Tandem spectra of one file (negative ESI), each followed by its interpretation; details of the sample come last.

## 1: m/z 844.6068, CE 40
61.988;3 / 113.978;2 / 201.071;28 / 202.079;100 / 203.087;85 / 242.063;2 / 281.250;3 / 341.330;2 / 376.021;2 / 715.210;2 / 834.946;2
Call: Lipid PC 36:2 (C44H84NO8P, [M+CH3COO]-); chains and positions are not fixed. RT = 81 s

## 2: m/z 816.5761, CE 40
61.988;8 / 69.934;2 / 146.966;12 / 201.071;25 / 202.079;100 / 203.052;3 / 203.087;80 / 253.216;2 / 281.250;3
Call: Lipid PC 34:2 (C42H80NO8P, [M+CH3COO]-); chains and positions are not fixed. RT = 94 s

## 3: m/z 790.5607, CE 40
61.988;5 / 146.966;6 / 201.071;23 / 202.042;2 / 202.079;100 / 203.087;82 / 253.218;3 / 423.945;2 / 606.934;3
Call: Lipid PC 32:1 (C40H78NO8P, [M+CH3COO]-); chains and positions are not fixed. RT = 94 s

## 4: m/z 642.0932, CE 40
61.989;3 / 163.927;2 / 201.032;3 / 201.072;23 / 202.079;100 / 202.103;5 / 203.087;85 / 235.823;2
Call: The ion is best explained as C24H24BrF3N7O6-. RT = 116 s

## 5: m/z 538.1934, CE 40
61.988;3 / 72.009;11 (C2H2NO2-) / 112.068;3 / 147.045;31 (C9H7O2-) / 164.072;100 (C9H10NO2-) / 164.149;2 / 192.153;3 / 201.071;19 / 202.056;5 / 202.079;84 / 203.086;65 / 349.217;2 / 351.132;65 (C17H21NO7-•)
Call: Best formula C25H33NO12 as [M-H]-; not identified further. RT = 130 s

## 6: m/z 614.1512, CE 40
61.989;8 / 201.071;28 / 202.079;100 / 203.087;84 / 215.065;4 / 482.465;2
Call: Ion C29H28NO14-; neutral C29H29NO14, RDBE 16; structure open. RT = 142 s

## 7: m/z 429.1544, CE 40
74.025;11 / 116.051;19 (C8H6N-) / 130.067;4 (C9H8N-) / 142.067;7 (C10H8N-) / 159.093;6 (C10H11N2-) / 201.071;19 / 202.079;61 / 202.103;3 / 202.980;2 / 203.034;2 / 203.085;100 / 225.065;34 (C11H10N2NaO2-) / 307.919;2 / 429.152;11 (C22H22N4NaO4- (precursor))
Call: Level 3: C11H12N2O2 | [2M+Na-2H]- | Tryptophan or isomer | NC(Cc1c[nH]c2ccccc12)C(=O)O. RT = 152 s

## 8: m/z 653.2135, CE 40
61.989;3 / 88.041;3 / 89.025;5 (C3H5O3-) / 123.904;4 / 174.181;3 / 201.038;5 / 201.072;27 / 202.079;100 / 203.087;79 / 218.103;5 / 325.717;3 / 330.117;4 / 384.922;3 / 645.559;4
Call: Ion C26H31F2N8O10-; neutral C26H32F2N8O10, RDBE 14; structure open. RT = 171 s

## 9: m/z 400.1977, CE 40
55.019;3 / 59.014;4 / 61.989;5 / 99.009;32 (C4H3O3-) / 161.014;3 / 201.071;33 / 202.079;100 / 203.087;91
Call: Formula only (level 4): C19H31NO8, [M-H]-. RT = 184 s

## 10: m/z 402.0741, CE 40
59.014;3 / 60.955;3 / 116.072;16 (C5H10NO2-) / 117.902;3 / 173.788;3 / 198.075;7 / 201.071;30 / 202.079;100 / 203.087;83 / 210.804;3
Call: Formula C16H16F3N3O4S ([M-H]-), rings plus double bonds: 9. No structure assigned. RT = 188 s

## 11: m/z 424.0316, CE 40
126.951;4 / 141.936;4 / 167.952;33 / 189.996;3 / 201.072;31 / 202.079;100 / 203.087;80 / 244.977;5 (C8H7O5P2-) / 245.985;5
Call: Best formula C12H17N3O10P2 as [M-H]-; not identified further. RT = 220 s

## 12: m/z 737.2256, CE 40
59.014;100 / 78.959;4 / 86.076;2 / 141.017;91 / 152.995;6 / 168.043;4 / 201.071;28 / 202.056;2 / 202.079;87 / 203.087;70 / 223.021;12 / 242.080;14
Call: Level 4: C39H34F3N6O4P | [M-H]-. RT = 281 s

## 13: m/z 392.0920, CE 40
59.014;18 (C2H3O2-) / 61.988;17 / 86.025;4 (C3H4NO2-) / 89.024;4 / 100.041;14 (C4H6NO2-) / 101.025;3 / 101.962;3 / 119.035;7 (C4H7O4-) / 201.071;37 / 202.079;100 / 203.087;82 / 219.081;3 / 307.115;17 / 392.091;8 (C17H18N3O6S- (precursor))
Call: Level 4: C17H18N3O6S-. RT = 326 s

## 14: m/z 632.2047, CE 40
58.030;9 (C2H4NO-) / 59.014;14 (C2H3O2-) / 71.014;9 (C3H3O2-) / 83.014;11 (C4H3O2-) / 87.009;48 (C3H3O3-) / 100.041;7 (C4H6NO2-) / 113.024;13 (C5H5O3-) / 126.056;12 (C6H8NO2-) / 142.051;9 (C6H8NO3-) / 201.072;16 / 202.079;44 / 203.087;38 / 290.088;58 (C11H16NO8-) / 632.204;100 (C23H38NO19- (precursor))
Call: Composition C23H38NO19-; not identified further. RT = 326 s

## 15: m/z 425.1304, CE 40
59.014;5 (C2H3O2-) / 71.014;4 / 89.024;3 / 113.025;9 (C5H5O3-) / 187.972;3 / 201.072;45 / 202.079;100 / 202.103;6 / 203.087;94 / 209.761;3
Call: The ion is best explained as C16H25O13-. RT = 329 s

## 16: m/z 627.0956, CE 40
78.959;47 (O3P-) / 96.970;100 (H2O4P-) / 101.036;4 / 138.980;18 (C2H4O5P-) / 143.046;3 / 201.072;5 / 202.079;14 / 203.087;12 / 313.044;80 (C8H14N2O9P-)
Call: Composition C16H29N4O18P2-; not identified further. RT = 337 s

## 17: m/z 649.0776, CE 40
78.959;45 (O3P-) / 96.970;100 (H2O4P-) / 101.036;3 / 138.980;18 (C2H4O5P-) / 143.046;3 / 201.072;12 / 202.079;28 / 203.087;25 / 240.916;5 / 313.044;71 / 414.991;4
Call: Composition C16H28N4NaO18P2-; not identified further. Another ion of the same compound would help confirm this. RT = 337 s

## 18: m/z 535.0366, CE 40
78.959;67 (O3P-) / 96.970;29 (H2O4P-) / 111.020;7 (C4H3N2O2-) / 158.926;9 / 201.071;50 / 202.079;100 / 203.087;89 / 211.002;11 (C5H8O7P-) / 236.904;5 / 320.842;6 / 323.029;53 (C9H12N2O9P-) / 338.851;5 / 436.828;6 / 535.036;18 (C14H21N2O16P2- (precursor))
Call: Ion C14H21N2O16P2-, likely [M-H]- of C14H22N2O16P2; structure open. Likely class: Pyrimidine nucleotides. RT = 344 s.
Candidates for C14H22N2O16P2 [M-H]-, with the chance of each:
  UDP-xylose, O=c1nc(O)ccn1C1OC(COP(=O)(O)OP(=O)(O)OC2OCC(O)C(O)C2O)C(O)C1O: 0.29
  O=c1ccn(C2OC(COP(=O)(O)OP(=O)(O)OC3OC(CO)C(O)C3O)C(O)C2O)c(=O)[nH]1: 0.22
  Uridine 5'-(alpha-apio-furanosyl pyrophosphate), O=c1ccn(C2OC(COP(=O)(O)OP(=O)(O)OC3OCC(O)(CO)C3O)C(O)C2O)c(=O)[nH]1: 0.06
  O=c1ccn(C2OC(COP(=O)(O)OP(=O)(O)OCC3OC(O)C(O)C3O)C(O)C2O)c(=O)[nH]1: 0.05
  none of these: 0.38

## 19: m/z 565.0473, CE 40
78.959;100 (O3P-) / 96.970;37 (H2O4P-) / 111.020;10 (C4H3N2O2-) / 158.925;17 / 201.071;24 / 202.056;4 / 202.079;52 / 203.087;47 / 241.013;6 (C6H10O8P-) / 242.016;4 (C5H8NO10-) / 272.959;4 / 323.029;28 (C9H12N2O9P-) / 324.032;46 (C14H14O5P2-•) / 384.988;4 (C14H11O9P2-)
Call: Tentative: Uridine diphosphate glucose (C15H24N2O17P2, [M-H]-), O=c1ccn(C2OC(COP(=O)(O)OP(=O)(O)OC3OC(CO)C(O)C(O)C3O)C(O)C2O)c(=O)[nH]1, or a close isomer. RT = 347 s

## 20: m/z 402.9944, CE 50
78.959;100 (O3P- metaphosphate) / 96.970;6 (H2O4P- dihydrogen phosphate) / 111.020;21 (C4H3N2O2- (*n1ccc(=O)[nH]c1=O)) / 158.925;41 / 201.071;6 / 202.079;14 / 203.087;12 / 272.958;6 (C5H7O9P2-) / 305.019;5 / 384.984;6 (C9H11N2O11P2-) / 402.995;12 (C9H13N2O12P2- (precursor))
Call: [M-H]- of Uridine 5'-diphosphate (C9H14N2O12P2); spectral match. O=c1ccn(C2OC(COP(=O)(O)OP(=O)(O)O)C(O)C2O)c(=O)[nH]1. Compound class: Nucleosides, nucleotides, and analogues / Pyrimidine nucleotides. RT = 347 s

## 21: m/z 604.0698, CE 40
78.959;56 (O3P-) / 96.970;8 (H2O4P-) / 150.042;10 (C5H4N5O-) / 158.926;21 / 201.071;41 / 202.079;100 / 202.103;5 / 203.087;92 / 272.957;4 (C5H7O9P2-) / 320.977;7 (C8H6N2O10P-) / 344.038;5 / 424.007;11 (C10H12N5O10P2-) / 442.017;9 / 604.070;33 (C16H24N5O16P2- (precursor))
Call: Ion C16H24N5O16P2-, likely [M-H]- of C16H25N5O16P2; structure open. Likely class: Purine nucleotides. RT = 384 s.
Candidates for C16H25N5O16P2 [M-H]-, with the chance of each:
  Guanosine diphosphate mannose, Nc1nc2c(ncn2C2OC(COP(=O)(O)OP(=O)(O)OC3OC(CO)C(O)C(O)C3O)C(O)C2O)c(=O)[nH]1: 0.30
  Nc1nc2c(ncn2C2OC(COP(=O)(OC(CO)C(O)C(O)C(O)C=O)OP(=O)(O)O)C(O)C2O)c(=O)[nH]1: 0.06
  N=c1nc(O)c2ncn(C3OC(COP(=O)(O)OP(=O)(O)OC4(CO)OCC(O)C(O)C4O)C(O)C3O)c2[nH]1: 0.05
  Nc1nc2c(ncn2C2OC(COP(=O)(O)OP(=O)(O)OCC3OC(O)C(O)C(O)C3O)C(O)C2O)c(=O)[nH]1: 0.04
  Nc1nc2c(ncn2C2OC(COP(=O)(O)OP(=O)(O)OCC3(O)OC(CO)C(O)C3O)C(O)C2O)c(=O)[nH]1: 0.03
  none of these: 0.52

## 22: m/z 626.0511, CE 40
78.959;28 (O3P-) / 180.909;4 / 201.071;39 / 202.079;100 / 202.103;6 / 203.087;88 / 211.000;6 / 278.871;4 / 282.002;3 / 312.949;4 / 359.866;3 / 463.998;20 / 540.933;3 / 626.046;16 (C16H23N5NaO16P2- (precursor))
Call: Ion C16H23N5NaO16P2-, likely [M+Na-2H]- of C16H25N5O16P2; structure open. Likely class: Purine nucleotides. Another ion of the same compound would help confirm this. RT = 385 s

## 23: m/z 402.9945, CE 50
78.959;100 (O3P- metaphosphate) / 96.970;6 (H2O4P- dihydrogen phosphate) / 111.020;21 (C4H3N2O2- (*n1ccc(=O)[nH]c1=O)) / 158.925;42 / 201.071;8 / 202.079;20 / 203.087;19 / 272.958;6 (C5H7O9P2-) / 290.967;2 / 305.019;4 (C9H10N2O8P- (*P(=O)(O)OCC1OC(n2ccc(=O)[nH]c2=O)C(O)C1O)) / 384.984;7 (C9H11N2O11P2-) / 402.995;13 (C9H13N2O12P2- (precursor))
Call: Putatively Uridine 5'-diphosphate (C9H14N2O12P2, [M-H]-): O=c1ccn(C2OC(COP(=O)(O)OP(=O)(O)O)C(O)C2O)c(=O)[nH]1. Class: Pyrimidine nucleotides. RT = 394 s

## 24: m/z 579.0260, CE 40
78.959;29 (O3P-) / 96.970;5 (H2O4P-) / 111.021;6 (C4H3N2O2-) / 158.925;20 / 201.071;51 / 202.079;100 / 202.103;4 / 203.087;100 / 254.995;3 / 305.018;4 / 323.030;8 (C7H17O10P2-) / 384.984;4 (C9H11N2O11P2-) / 402.994;15 (C9H13N2O12P2-) / 579.028;5 (C15H21N2O18P2- (precursor))
Call: Ion C15H21N2O18P2-, likely [M-H]- of C15H22N2O18P2; structure open. Likely class: Pyrimidine nucleotides. RT = 400 s.
Candidates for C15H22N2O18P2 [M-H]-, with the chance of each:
  Uridine 5'-diphosphoglucuronic acid, O=C(O)C1OC(OP(=O)(O)OP(=O)(O)OCC2OC(n3ccc(=O)[nH]c3=O)C(O)C2O)C(O)C(O)C1O: 0.30
  O=CC(O)C(O)C(O)C(OP(=O)(OCC1OC(n2ccc(=O)[nH]c2=O)C(O)C1O)OP(=O)(O)O)C(=O)O: 0.07
  O=CC(O)C(O)C(O)C(O)C(=O)OP(=O)(OCC1OC(n2ccc(=O)[nH]c2=O)C(O)C1O)OP(=O)(O)O: 0.07
  O=CC(OP(=O)(OCC1OC(n2ccc(=O)[nH]c2=O)C(O)C1O)OP(=O)(O)O)C(O)C(O)C(O)C(=O)O: 0.06
  O=C(OP(=O)(OCC1OC(n2ccc(=O)[nH]c2=O)C(O)C1O)OP(=O)(O)O)C1OC(O)C(O)C(O)C1O: 0.05
  none of these: 0.45

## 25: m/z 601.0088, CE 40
78.959;86 (O3P-) / 96.970;12 (H2O4P-) / 111.020;6 (C4H3N2O2-) / 158.925;9 / 198.919;8 / 201.072;33 / 202.079;85 / 203.087;72 / 211.001;14 / 312.950;26 / 323.028;9 / 381.970;7 (C8H11NNaO11P2-) / 424.977;100 (C9H12N2NaO12P2-) / 601.008;8 (C15H20N2NaO18P2- (precursor))
Call: Ion C15H20N2NaO18P2-, likely [M+Na-2H]- of C15H22N2O18P2; structure open. Likely class: Pyrimidine nucleotides. Another ion of the same compound would help confirm this. RT = 409 s

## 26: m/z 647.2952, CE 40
53.039;3 / 77.945;3 / 78.959;3 / 131.083;14 (C5H11N2O2-) / 173.105;7 (C6H13N4O2-) / 189.232;3 / 201.072;35 / 202.079;100 / 203.087;89 / 369.198;3
Call: Best formula C29H41FN8O8 as [M-H]-; not identified further. RT = 426 s

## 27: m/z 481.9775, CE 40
78.959;50 (O3P- metaphosphate) / 96.970;2 (H2O4P- dihydrogen phosphate) / 110.035;3 (C4H4N3O- (*n1ccc(N)nc1=O)) / 158.925;100 / 174.981;2 (C5H4O5P-) / 176.936;6 / 201.072;8 / 202.079;19 / 203.087;17 / 238.893;4 / 272.958;5 (C5H7O9P2-) / 384.001;21 (C9H12N3O10P2- (*P(=O)(O)OP(=O)(O)OCC1OC(n2ccc(N)nc2=O)C(O)C1O)) / 402.012;6 (C9H14N3O11P2- (*OP(=O)(O)OP(=O)(O)OCC1OC(n2ccc(N)nc2=O)C(O)C1O)) / 481.978;21 (C9H15N3O14P3- (precursor))
Call: Putatively Cytidine triphosphate (C9H16N3O14P3, [M-H]-): c1(=O)nc(N)ccn1C1OC(COP(=O)(O)OP(=O)(O)OP(=O)(O)O)C(O)C1O. RT = 453 s

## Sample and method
Instrument: Thermo Orbitrap Exploris 120
Run type: pooled QC
Sample metadata: chromatography: HILIC; Atlantis Premier BEH Z-HILIC Column (2.1 × 100 mm, 1.7 μm); material: Tumor cells
Project: Metabolic Flux Analysis of Glycolysis and the Pentose Phosphate Pathway Using U-¹³C-Glucose Stable Isotope Tracing in Wild-type and sgTIGAR HT-29 Cl.16E Cells
Repository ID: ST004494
